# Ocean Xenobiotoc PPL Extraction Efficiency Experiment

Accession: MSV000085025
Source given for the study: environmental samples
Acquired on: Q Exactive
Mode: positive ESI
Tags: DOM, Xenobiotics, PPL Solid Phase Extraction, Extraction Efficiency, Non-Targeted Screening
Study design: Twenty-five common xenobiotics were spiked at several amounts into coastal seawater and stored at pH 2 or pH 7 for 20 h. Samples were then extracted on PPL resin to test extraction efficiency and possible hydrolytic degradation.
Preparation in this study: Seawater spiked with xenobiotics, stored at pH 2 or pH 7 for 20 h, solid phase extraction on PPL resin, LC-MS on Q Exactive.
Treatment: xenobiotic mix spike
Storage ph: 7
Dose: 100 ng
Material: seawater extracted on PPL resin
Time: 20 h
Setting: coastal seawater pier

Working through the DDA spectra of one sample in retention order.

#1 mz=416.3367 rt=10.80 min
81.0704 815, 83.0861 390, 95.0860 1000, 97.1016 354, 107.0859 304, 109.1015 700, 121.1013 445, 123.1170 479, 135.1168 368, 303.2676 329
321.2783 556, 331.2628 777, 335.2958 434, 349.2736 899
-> Ion C23H46NO5+, likely [M+NH4]+ of C23H42O5; structure open.
Assigned peaks: 81.0704 = C6H9+; 83.0861 = C6H11+; 95.0860 = C7H11+; 97.1016 = C7H13+; 107.0859 = C8H11+; 109.1015 = C8H13+; 123.1170 = C9H15+; 135.1168 = C10H15+; 335.2958 = C22H39O2+ (CH7NO3 lost); 349.2736 = C22H37O3+ (CH9NO2 lost)

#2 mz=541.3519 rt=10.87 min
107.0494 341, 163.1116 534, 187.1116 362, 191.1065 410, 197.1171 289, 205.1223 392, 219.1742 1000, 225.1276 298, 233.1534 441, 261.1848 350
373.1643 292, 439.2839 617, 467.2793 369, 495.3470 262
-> Ion C33H49O6+, likely [M+H]+ of C33H48O6; structure open.
Assigned peaks: 107.0494 = C7H7O+; 163.1116 = C11H15O+; 187.1116 = C13H15O+; 191.1065 = C12H15O2+; 197.1171 = C11H17O3+; 205.1223 = C13H17O2+; 219.1742 = C15H23O+; 225.1276 = C16H17O+; 233.1534 = C15H21O2+; 261.1848 = C17H25O2+; 467.2793 = C29H39O5+ (C4H10O lost); 495.3470 = C32H47O4+ (CH2O2 lost)

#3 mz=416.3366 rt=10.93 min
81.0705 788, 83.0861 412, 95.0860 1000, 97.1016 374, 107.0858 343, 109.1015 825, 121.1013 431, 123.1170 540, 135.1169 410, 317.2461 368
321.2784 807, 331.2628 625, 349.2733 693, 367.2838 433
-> Ion C23H46NO5+, likely [M+NH4]+ of C23H42O5; structure open.
Assigned peaks: 81.0705 = C6H9+; 83.0861 = C6H11+; 95.0860 = C7H11+; 97.1016 = C7H13+; 107.0858 = C8H11+; 109.1015 = C8H13+; 123.1170 = C9H15+; 135.1169 = C10H15+

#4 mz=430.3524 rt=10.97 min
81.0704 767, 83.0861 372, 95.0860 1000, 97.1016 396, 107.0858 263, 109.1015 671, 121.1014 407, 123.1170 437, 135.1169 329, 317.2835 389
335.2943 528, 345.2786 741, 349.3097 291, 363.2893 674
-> Ion C24H48NO5+, likely [M+NH4]+ of C24H44O5; structure open.
Assigned peaks: 81.0704 = C6H9+; 83.0861 = C6H11+; 95.0860 = C7H11+; 97.1016 = C7H13+; 107.0858 = C8H11+; 109.1015 = C8H13+; 123.1170 = C9H15+; 135.1169 = C10H15+; 363.2893 = C23H39O3+ (CH9NO2 lost)

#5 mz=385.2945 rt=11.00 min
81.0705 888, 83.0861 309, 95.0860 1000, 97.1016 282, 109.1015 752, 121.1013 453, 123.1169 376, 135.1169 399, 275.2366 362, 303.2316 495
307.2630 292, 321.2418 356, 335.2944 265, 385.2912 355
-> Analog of MG 18:2; mass difference +30.0106, +CH2O. Ion C22H41O5+, neutral C22H40O5. Treat the relationship as a lead only.
Assigned peaks: 81.0705 = C6H9+; 83.0861 = C6H11+; 95.0860 = C7H11+; 97.1016 = C7H13+; 109.1015 = C8H13+; 123.1169 = C9H15+; 135.1169 = C10H15+

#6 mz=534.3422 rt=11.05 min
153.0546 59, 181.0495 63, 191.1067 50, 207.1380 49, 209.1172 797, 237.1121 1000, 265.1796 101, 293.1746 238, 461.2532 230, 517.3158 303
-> Ion C30H48NO7+, likely [M+NH4]+ of C30H44O7; structure open.
Assigned peaks: 153.0546 = C8H9O3+; 181.0495 = C9H9O4+; 191.1067 = C12H15O2+; 207.1380 = C13H19O2+; 209.1172 = C12H17O3+; 237.1121 = C13H17O4+; 265.1796 = C16H25O3+; 293.1746 = C17H25O4+; 461.2532 = C26H37O7+ (C4H11N lost); 517.3158 = C30H45O7+ (NH3 lost)

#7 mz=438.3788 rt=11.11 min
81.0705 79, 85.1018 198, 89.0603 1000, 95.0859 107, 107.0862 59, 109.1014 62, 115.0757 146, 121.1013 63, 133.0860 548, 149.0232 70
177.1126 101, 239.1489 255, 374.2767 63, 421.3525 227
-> Ion C23H52NO6+, likely [M+NH4]+ of C23H48O6; structure open.
Assigned peaks: 81.0705 = C6H9+; 85.1018 = C6H13+; 95.0859 = C7H11+; 107.0862 = C8H11+; 109.1014 = C8H13+; 115.0757 = C6H11O2+; 239.1489 = C10H23O6+ (C13H29N lost); 421.3525 = C23H49O6+ (NH3 lost)
Possible structures for C23H48O6 [M+NH4]+ (probability): 2-[2-[2-[2-(2-tridecoxyethoxy)ethoxy]ethoxy]ethoxy]ethanol, CCCCCCCCCCCCCOCCOCCOCCOCCOCCO: 30%; not listed: 70%

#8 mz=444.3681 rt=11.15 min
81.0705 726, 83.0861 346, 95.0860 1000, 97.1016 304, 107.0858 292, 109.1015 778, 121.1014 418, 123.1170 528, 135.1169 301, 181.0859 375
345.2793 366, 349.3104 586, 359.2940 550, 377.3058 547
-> Ion formula C25H50NO5+; adduct and structure open.
Assigned peaks: 81.0705 = C6H9+; 83.0861 = C6H11+; 95.0860 = C7H11+; 97.1016 = C7H13+; 107.0858 = C8H11+; 109.1015 = C8H13+; 123.1170 = C9H15+; 135.1169 = C10H15+; 181.0859 = C10H13O3+; 345.2793 = C23H37O2+ (C2H13NO3 lost); 349.3104 = C23H41O2+ (C2H9NO3 lost); 377.3058 = C24H41O3+ (CH9NO2 lost)
